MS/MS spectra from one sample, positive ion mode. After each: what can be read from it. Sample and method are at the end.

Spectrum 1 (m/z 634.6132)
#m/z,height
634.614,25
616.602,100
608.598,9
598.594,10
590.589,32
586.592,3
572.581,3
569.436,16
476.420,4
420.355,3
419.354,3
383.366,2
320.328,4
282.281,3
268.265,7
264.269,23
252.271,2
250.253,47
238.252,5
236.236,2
The ion is C41H80NO3+. Estimated probability 1.00. Observed at 8.3 min.
Peak formulas, by exact mass: m/z 238.252 C16H32N+; m/z 250.253 C17H32N+; m/z 264.269 C18H34N+; m/z 268.265 C17H34NO+; m/z 590.589 C39H76NO2+ loss of C2H4O; m/z 598.594 C41H76NO+ loss of 2 H2O; m/z 608.598 C39H78NO3+ loss of C2H2; m/z 616.602 C41H78NO2+ loss of H2O; m/z 634.614 precursor

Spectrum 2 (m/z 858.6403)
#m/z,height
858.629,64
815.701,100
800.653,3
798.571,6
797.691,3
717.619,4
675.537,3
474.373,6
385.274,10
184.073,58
The ion is best explained as C51H89NO7P+. Observed at 8.3 min.
Peak formulas, by exact mass: m/z 184.073 C5H15NO4P+; m/z 858.629 precursor

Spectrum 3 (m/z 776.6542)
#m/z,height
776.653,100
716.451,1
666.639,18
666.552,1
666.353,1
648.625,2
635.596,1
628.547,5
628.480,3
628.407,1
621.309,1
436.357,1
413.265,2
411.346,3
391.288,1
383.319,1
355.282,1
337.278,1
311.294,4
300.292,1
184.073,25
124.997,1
ether phosphatidylcholine; PC O-36:0; C44H90NO7P; [M+H]+. Sum composition; the individual chains are not resolved. Observed at 8.4 min.
Peak formulas, by exact mass: m/z 184.073 C5H15NO4P+; m/z 300.292 C18H38NO2+; m/z 311.294 C20H39O2+; m/z 411.346 C25H47O4+; m/z 413.265 C19H42O7P+; m/z 666.639 C42H84NO4+ loss of C2H7O3P; m/z 776.653 precursor

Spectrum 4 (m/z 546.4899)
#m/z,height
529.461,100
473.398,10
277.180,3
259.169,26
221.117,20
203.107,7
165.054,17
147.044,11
The ion is C35H64NO3+. Estimated probability 1.00. Observed at 8.4 min.
Peak formulas, by exact mass: m/z 147.044 C9H7O2+; m/z 165.054 C9H9O3+; m/z 203.107 C13H15O2+; m/z 221.117 C13H17O3+; m/z 259.169 C17H23O2+; m/z 473.398 C31H53O3+ loss of C4H11N; m/z 529.461 C35H61O3+ loss of NH3

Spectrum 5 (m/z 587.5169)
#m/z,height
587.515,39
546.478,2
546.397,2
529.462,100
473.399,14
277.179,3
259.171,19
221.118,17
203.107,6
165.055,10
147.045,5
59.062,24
The ion is C37H67N2O3+. Another ion of the same compound would help confirm this. Estimated probability 0.92. Observed at 8.4 min.
Peak formulas, by exact mass: m/z 147.045 C9H7O2+; m/z 165.055 C9H9O3+; m/z 203.107 C13H15O2+; m/z 221.118 C13H17O3+; m/z 259.171 C17H23O2+; m/z 473.399 C31H53O3+ loss of C6H14N2; m/z 529.462 C35H61O3+ loss of C2H6N2; m/z 587.515 precursor

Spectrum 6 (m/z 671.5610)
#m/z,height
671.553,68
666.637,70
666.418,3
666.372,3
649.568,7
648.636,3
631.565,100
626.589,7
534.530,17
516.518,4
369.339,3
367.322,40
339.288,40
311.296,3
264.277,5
Tentative composition C41H76NaO5+. Observed at 8.6 min.
Peak formulas, by exact mass: m/z 367.322 C23H43O3+; m/z 671.553 precursor

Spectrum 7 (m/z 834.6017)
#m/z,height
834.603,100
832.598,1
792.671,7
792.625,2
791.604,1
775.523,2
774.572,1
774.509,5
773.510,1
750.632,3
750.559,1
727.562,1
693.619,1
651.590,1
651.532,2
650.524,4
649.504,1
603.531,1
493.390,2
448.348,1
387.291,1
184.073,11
C48H85NO8P+; most likely C48H84NO8P as [M+H]+. No structure assigned. Estimated probability 1.00. Observed at 8.6 min.
Peak formulas, by exact mass: m/z 184.073 C5H15NO4P+; m/z 387.291 C25H39O3+; m/z 493.390 C30H53O5+; m/z 651.590 C41H79O5+ loss of C7H6NO3P; m/z 693.619 C47H81O3+ loss of CH4NO5P; m/z 727.562 C42H80O7P+ loss of C6H5NO; m/z 750.559 C47H77NO4P+ loss of CH8O4; m/z 775.523 C45H76O8P+ loss of C3H9N; m/z 834.603 precursor

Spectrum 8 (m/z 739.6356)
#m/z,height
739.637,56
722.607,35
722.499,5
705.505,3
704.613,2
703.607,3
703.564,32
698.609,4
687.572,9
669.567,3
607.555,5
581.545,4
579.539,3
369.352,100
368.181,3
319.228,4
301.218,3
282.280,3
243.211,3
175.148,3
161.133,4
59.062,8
The ion is C47H83N2O4+. Another ion of the same compound would help confirm this. Estimated probability 0.90. Observed at 8.6 min.
Peak formulas, by exact mass: m/z 161.133 C12H17+; m/z 319.228 C20H31O3+; m/z 369.352 C27H45+; m/z 607.555 C41H71N2O+ loss of C6H12O3; m/z 698.609 C45H80NO4+ loss of C2H3N; m/z 722.607 C47H80NO4+ loss of NH3; m/z 739.637 precursor

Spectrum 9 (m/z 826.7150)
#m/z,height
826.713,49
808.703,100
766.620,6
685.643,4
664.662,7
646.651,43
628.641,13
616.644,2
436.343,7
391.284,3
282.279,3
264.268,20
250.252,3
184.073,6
C49H96NO8+; most likely C49H95NO8 as [M+H]+. No structure assigned. Estimated probability 0.98. Observed at 8.7 min.
Peak formulas, by exact mass: m/z 264.268 C18H34N+; m/z 436.343 C26H46NO4+; m/z 628.641 C43H82NO+ loss of C6H14O7; m/z 646.651 C43H84NO2+ loss of C6H12O6; m/z 664.662 C43H86NO3+ loss of C6H10O5; m/z 808.703 C49H94NO7+ loss of H2O; m/z 826.713 precursor

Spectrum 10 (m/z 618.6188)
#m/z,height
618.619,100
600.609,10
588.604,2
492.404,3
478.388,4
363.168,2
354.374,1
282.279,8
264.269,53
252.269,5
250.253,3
The ion is C41H80NO2+. Estimated probability 1.00. Observed at 8.8 min.
Peak formulas, by exact mass: m/z 250.253 C17H32N+; m/z 252.269 C17H34N+; m/z 264.269 C18H34N+; m/z 282.279 C18H36NO+; m/z 600.609 C41H78NO+ loss of H2O; m/z 618.619 precursor

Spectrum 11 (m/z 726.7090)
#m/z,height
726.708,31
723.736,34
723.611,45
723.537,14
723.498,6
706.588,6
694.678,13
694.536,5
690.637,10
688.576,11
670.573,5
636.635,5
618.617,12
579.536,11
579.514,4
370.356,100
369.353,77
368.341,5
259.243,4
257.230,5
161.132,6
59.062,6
cholesteryl ester; CE 22:0; C49H88O2; [M+NH4]+. Observed at 8.8 min.
Peak formulas, by exact mass: m/z 161.132 C12H17+; m/z 259.243 C19H31+; m/z 369.353 C27H45+; m/z 618.617 C41H80NO2+ loss of C8H12; m/z 726.708 precursor

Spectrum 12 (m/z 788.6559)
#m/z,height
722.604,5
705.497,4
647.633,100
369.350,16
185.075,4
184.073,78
The ion is C45H91NO7P+. Estimated probability 0.99. Observed at 8.9 min.
Peak formulas, by exact mass: m/z 184.073 C5H15NO4P+; m/z 369.350 C27H45+; m/z 647.633 C43H83O3+ loss of C2H8NO4P; m/z 722.604 C40H85NO7P+ loss of C5H6

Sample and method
Sample origin: Mus musculus
This injection: treatment: maternal control diet plus BPA; time: 10 months; material: plasma
Dataset: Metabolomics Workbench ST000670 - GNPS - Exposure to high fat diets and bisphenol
